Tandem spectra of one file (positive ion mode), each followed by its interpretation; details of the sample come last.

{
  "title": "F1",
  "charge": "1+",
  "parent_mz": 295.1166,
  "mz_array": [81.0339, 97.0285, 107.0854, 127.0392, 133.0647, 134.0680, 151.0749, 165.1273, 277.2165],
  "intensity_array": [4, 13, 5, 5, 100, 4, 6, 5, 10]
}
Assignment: Composition C15H19O6+; not identified further. RT = 334 s

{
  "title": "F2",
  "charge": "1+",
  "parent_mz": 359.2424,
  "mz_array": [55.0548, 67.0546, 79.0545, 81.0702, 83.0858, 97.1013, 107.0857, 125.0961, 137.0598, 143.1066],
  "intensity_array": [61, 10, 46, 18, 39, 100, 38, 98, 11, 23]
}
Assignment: Level 4: C19H34O6 | [M+H]+. RT = 250 s

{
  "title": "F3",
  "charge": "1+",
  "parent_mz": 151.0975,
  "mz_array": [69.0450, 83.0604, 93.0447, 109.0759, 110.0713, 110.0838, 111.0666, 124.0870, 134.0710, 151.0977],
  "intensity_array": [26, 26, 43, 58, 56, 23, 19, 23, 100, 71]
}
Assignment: Main product ions: 134.0710 C7H8N3+, 110.0713 C5H8N3+, 109.0759 C6H9N2+. Composition C7H11N4+; not identified further. RT = 710 s

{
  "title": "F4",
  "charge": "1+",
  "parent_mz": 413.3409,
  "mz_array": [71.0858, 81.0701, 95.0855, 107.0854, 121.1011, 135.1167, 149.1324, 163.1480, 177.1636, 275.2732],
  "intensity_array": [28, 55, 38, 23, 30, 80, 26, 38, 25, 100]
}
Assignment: Composition C28H45O2+; not identified further. RT = 518 s

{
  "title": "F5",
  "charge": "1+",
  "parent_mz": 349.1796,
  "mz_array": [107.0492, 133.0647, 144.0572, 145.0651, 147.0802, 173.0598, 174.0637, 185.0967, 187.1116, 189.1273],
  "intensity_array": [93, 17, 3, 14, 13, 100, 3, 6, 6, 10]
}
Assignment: Tentative composition C23H25O3+. RT = 228 s

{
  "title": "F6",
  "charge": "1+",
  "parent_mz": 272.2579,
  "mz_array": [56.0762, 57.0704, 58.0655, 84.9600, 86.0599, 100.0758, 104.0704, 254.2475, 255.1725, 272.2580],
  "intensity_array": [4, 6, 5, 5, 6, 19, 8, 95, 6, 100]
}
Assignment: Likely formula C16H33NO2 ([M+H]+, ion C16H34NO2+). RT = 308 s.
Candidates for C16H33NO2 [M+H]+, with the chance of each: CCCCCCCCCCCCN1CCOC(O)C1 (in silico) (0.11) | not listed (0.89)

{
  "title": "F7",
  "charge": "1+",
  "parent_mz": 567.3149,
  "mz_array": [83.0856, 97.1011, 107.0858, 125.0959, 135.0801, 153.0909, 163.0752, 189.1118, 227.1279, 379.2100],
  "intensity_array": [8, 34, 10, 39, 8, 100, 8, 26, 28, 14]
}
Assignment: Tentative composition C30H47O10+. This ion alone may not settle the call. RT = 334 s

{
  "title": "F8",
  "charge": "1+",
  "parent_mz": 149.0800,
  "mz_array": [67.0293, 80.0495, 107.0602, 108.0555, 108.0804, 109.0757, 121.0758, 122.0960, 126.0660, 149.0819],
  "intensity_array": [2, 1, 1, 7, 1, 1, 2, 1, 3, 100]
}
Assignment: Main product ions: 108.0555 C5H6N3+, 80.0495 C5H6N+, 67.0293 C3H3N2+. Composition C7H9N4+; not identified further. RT = 704 s

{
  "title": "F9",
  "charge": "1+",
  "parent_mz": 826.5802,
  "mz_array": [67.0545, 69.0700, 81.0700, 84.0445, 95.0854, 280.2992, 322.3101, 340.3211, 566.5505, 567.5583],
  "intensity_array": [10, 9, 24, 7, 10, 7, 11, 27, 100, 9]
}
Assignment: Likely formula C42H84NO12P ([M+H]+, ion C42H85NO12P+). RT = 462 s

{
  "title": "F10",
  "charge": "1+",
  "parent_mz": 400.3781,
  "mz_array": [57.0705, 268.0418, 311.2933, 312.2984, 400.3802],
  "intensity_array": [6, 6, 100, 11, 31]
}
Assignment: Fragments: 311.2933 C20H39O2+, 57.0705 C4H9+. Composition C24H50NO3+; not identified further. RT = 454 s.
Candidates for C24H50NO3 [M]+, with the chance of each: 2-hydroxyethyl-dimethyl-(2-octadecanoyloxyethyl)azanium, CCCCCCCCCCCCCCCCCC(=O)OCC[N+](C)(C)CCO (0.42) | not listed (0.58)

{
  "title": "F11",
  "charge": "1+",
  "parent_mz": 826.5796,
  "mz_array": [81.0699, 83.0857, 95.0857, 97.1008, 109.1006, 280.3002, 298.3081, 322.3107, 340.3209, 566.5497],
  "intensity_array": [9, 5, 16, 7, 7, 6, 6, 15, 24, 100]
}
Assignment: Assigned ions: 566.5497 C36H72NO3+, 340.3209 C21H42NO2+, 322.3107 C21H40NO+, 109.1006 C8H13+, 95.0857 C7H11+, 81.0699 C6H9+. Likely formula C42H84NO12P ([M+H]+, ion C42H85NO12P+). Class: Sphingolipids. RT = 432 s

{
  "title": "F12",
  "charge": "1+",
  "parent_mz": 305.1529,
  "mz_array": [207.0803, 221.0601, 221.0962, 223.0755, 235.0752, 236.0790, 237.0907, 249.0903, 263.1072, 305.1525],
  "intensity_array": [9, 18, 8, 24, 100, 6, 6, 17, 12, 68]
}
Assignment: Fragments: 249.0903 C17H13O2+, 235.0752 C16H11O2+, 223.0755 C15H11O2+, 221.0601 C15H9O2+. Composition C21H21O2+; not identified further. RT = 230 s

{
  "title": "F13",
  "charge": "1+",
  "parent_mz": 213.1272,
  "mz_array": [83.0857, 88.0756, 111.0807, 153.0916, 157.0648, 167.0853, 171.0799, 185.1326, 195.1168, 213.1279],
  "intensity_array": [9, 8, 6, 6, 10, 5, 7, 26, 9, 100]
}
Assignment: Composition C15H17O+; not identified further. RT = 228 s

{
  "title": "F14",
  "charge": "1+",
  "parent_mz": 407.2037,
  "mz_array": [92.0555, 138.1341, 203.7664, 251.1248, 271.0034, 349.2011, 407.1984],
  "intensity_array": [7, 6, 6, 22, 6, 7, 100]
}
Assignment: No annotation. RT = 235 s

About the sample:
Sample origin: Homo sapiens
Mass spectrometer: Q Exactive
Preparation in this study: Stool extracted with ethanol-water (9:1); reverse-phase C18 LC-MS/MS on a Q Exactive, positive electrospray mode, 5 uL injection.
Study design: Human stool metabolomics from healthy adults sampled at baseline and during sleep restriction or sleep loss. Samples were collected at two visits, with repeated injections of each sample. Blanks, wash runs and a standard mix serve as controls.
Time: visit 2
Method: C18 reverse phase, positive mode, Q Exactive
Extract: ethanol-water (9:1)
Material: stool
Treatment: sleep restriction/sleep loss
Study: ONR Primary - Stool
MassIVE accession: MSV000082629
